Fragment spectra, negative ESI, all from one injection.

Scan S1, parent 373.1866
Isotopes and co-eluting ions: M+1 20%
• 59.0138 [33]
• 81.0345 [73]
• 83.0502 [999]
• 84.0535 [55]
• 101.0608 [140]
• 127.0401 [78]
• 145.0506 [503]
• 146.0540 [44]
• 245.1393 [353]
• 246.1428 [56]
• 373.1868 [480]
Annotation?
Ion C18H29O8-, likely [M-H]- of C18H30O8; structure open. Confidence 0.98. RT 45 s. CE 30.
Peak assignments: m/z 81.0345 C5H5O-; m/z 83.0502 C5H7O-; m/z 101.0608 C5H9O2-; m/z 127.0401 C6H7O3-; m/z 145.0506 C6H9O4-; m/z 245.1393 C12H21O5-; m/z 373.1868 precursor

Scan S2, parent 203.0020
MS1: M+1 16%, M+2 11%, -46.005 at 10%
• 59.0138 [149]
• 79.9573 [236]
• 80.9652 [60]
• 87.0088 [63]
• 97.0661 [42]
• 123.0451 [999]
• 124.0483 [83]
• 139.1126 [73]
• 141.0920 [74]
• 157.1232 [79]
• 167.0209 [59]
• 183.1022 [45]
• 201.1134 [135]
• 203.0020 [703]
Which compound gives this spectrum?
Composition C7H7O5S-; not identified further. Likely class: Organic sulfuric acids and derivatives. Confidence 1.00. RT 47 s. CE 30.
Peak assignments: m/z 59.0138 C2H3O2-; m/z 80.9652 HO3S-; m/z 87.0088 C3H3O3-; m/z 123.0451 C7H7O2- loss of SO3; m/z 203.0020 precursor

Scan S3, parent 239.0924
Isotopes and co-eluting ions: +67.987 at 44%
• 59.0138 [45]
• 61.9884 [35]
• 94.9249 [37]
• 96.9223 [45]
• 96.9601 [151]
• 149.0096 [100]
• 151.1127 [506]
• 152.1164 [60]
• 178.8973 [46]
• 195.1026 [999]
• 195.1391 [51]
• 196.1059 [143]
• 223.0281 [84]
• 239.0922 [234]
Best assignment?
Ion C12H15O5-, likely [M-H]- of C12H16O5; structure open. Confidence 0.98. RT 47 s. CE 30.
Ranked candidates for C12H16O5 [M-H]-: CMPF, CCCc1oc(CCC(=O)O)c(C(=O)O)c1C, p=31%; 3,4-dimethyl-5-carboxyethyl-2-furanpropanoic acid, Cc1c(CCC(=O)O)oc(CCC(=O)O)c1C, p=17%; 2-carboxyethyl-5-furanpentanoic acid, O=C(O)CCCCc1ccc(CCC(=O)O)o1, p=5%; something else, p=47%
Peak assignments: m/z 59.0138 C2H3O2-; m/z 151.1127 C10H15O- loss of C2O4; m/z 195.1026 C11H15O3- loss of CO2; m/z 239.0922 precursor

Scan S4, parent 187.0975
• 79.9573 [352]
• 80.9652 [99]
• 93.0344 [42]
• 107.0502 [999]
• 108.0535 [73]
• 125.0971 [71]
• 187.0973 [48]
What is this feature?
Ion C9H15O4-, likely [M-H]- of C9H16O4; structure open. Confidence 0.96. RT 47 s. CE 30.
Ranked candidates for C9H16O4 [M-H]-: 3,4-dimethylheptanedioic acid, CC(CCC(=O)O)C(C)CC(=O)O, p=9%; Azelaic acid, O=C(O)CCCCCCCC(=O)O, p=5%; something else, p=86%
Peak assignments: m/z 93.0344 C6H5O- loss of C3H10O3; m/z 107.0502 C7H7O- loss of C2H8O3; m/z 125.0971 C8H13O- loss of CH2O3; m/z 187.0973 precursor

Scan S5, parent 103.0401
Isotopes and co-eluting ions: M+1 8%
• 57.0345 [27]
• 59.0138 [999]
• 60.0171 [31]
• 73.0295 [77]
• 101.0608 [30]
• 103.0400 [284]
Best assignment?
Composition C4H7O3-; not identified further. Confidence 1.00. RT 49 s. CE 30.
Peak assignments: m/z 59.0138 C2H3O2- loss of C2H4O; m/z 73.0295 C3H5O2- loss of CH2O; m/z 103.0400 precursor

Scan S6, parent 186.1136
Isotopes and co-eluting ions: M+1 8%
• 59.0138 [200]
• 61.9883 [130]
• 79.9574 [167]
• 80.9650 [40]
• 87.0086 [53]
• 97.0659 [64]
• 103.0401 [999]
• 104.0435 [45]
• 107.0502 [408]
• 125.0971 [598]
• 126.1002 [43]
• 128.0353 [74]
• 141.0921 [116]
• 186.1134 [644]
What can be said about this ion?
Best ion formula, uncertain: C9H16NO3-. Confidence 0.90. RT 51 s. CE 30.
Peak assignments: m/z 59.0138 C2H3O2-; m/z 87.0086 C3H3O3- loss of C6H13N; m/z 97.0659 C6H9O- loss of C3H7NO2; m/z 103.0401 C4H7O3- loss of C5H9N; m/z 107.0502 C7H7O- loss of C2H9NO2; m/z 125.0971 C8H13O- loss of CH3NO2; m/z 128.0353 C5H6NO3- loss of C4H10; m/z 141.0921 C8H13O2- loss of CH3NO; m/z 186.1134 precursor

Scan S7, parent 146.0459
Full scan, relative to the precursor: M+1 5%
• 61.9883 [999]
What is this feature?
Composition C5H8NO4-; not identified further. Confidence 1.00. RT 52 s. CE 30.

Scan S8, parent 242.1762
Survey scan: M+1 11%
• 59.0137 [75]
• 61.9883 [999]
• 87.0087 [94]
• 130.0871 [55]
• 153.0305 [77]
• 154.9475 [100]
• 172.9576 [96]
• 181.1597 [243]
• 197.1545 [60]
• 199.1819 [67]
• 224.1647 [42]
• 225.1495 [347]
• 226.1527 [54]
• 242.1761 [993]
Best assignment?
Composition C13H24NO3-; not identified further. Confidence 0.96. RT 54 s. CE 30.
Peak assignments: m/z 59.0137 C2H3O2-; m/z 87.0087 C3H3O3-; m/z 130.0871 C6H12NO2-; m/z 181.1597 C12H21O- loss of CH3NO2; m/z 197.1545 C12H21O2- loss of CH3NO; m/z 224.1647 C13H22NO2- loss of H2O; m/z 225.1495 C13H21O3- loss of NH3; m/z 242.1761 precursor

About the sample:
Organism: Homo sapiens
Acquired on: Thermo Q Exactive Orbitrap
Clinical group: treatment-resistant depression
Material: blood serum
Treatment: ayahuasca
Sample metadata: sample source: Blood serum
Dataset: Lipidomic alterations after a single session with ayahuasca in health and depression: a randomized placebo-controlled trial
